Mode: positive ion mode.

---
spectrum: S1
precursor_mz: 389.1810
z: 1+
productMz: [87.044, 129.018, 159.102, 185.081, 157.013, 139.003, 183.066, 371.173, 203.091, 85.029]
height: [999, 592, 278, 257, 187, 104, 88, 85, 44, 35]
assignment: ["C4H7O2+", "C5H5O4+", "C8H15O3+", "C9H13O4+", "C6H5O5+", null, "C9H11O4+", null, "C9H15O5+", null]
Result: The ion is C18H29O9+. Eluted at 7.9 min.

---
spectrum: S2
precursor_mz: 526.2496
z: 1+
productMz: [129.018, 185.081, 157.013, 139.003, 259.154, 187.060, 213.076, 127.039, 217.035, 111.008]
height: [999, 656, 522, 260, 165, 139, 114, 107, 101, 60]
assignment: ["C5H5O4+", "C9H13O4+", "C6H5O5+", null, "C13H23O5+", "C8H11O5+", "C10H13O5+", "C6H7O3+", "C8H9O7+", "C5H3O3+"]
Result: Likely formula C22H36O13 ([M+NH4]+, ion C22H40NO13+). Eluted at 8.1 min.

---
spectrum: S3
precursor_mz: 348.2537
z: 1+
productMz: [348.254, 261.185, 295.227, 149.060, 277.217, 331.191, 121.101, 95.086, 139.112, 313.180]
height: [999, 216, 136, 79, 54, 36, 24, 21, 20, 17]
assignment: ["precursor", "C17H25O2+", "C18H31O3+", "C9H9O2+", "C18H29O2+", null, "C9H13+", "C7H11+", "C9H15O+", null]
Result: The ion is C21H34NO3+. Eluted at 8.2 min.

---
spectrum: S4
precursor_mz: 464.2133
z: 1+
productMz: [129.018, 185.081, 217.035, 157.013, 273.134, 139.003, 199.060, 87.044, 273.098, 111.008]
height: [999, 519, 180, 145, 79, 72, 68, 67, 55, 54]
assignment: ["C5H5O4+", "C9H13O4+", "C8H9O7+", "C6H5O5+", "C13H21O6+", null, "C9H11O5+", "C4H7O2+", "C12H17O7+", "C5H3O3+"]
Result: Likely formula C20H30O11 ([M+NH4]+, ion C20H34NO11+). Class: Carboxylic acids and derivatives. Eluted at 8.3 min.

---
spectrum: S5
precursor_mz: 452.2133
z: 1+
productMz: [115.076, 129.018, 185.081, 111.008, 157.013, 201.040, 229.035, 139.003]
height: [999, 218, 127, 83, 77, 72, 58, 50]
assignment: ["C6H11O2+", "C5H5O4+", "C9H13O4+", "C5H3O3+", "C6H5O5+", "C8H9O6+", "C9H9O7+", null]
Result: Formula C19H30O11 ([M+NH4]+), rings plus double bonds: 5. No structure assigned. Eluted at 8.8 min.

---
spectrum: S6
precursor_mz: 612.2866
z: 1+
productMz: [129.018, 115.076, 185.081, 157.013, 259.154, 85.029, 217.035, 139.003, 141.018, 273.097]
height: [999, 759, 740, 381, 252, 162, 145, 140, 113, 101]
assignment: ["C5H5O4+", "C6H11O2+", "C9H13O4+", "C6H5O5+", "C13H23O5+", "C4H5O2+", "C8H9O7+", null, "C6H5O4+", "C12H17O7+"]
Result: Likely formula C26H42O15 ([M+NH4]+, ion C26H46NO15+). Class: Carboxylic acids and derivatives. Eluted at 8.9 min.

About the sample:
Source given for the study: environmental samples
Mass spectrometer: Q Exactive
Preparation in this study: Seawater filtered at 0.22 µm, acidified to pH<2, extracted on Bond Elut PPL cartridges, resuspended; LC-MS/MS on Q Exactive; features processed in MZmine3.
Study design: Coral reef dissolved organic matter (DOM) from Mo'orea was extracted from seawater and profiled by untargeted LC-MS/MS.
Material: seawater DOM (PPL extract)
Method: Q Exactive LC-MS/MS, PPL extract
Setting: coral reef, Mo'orea
Study: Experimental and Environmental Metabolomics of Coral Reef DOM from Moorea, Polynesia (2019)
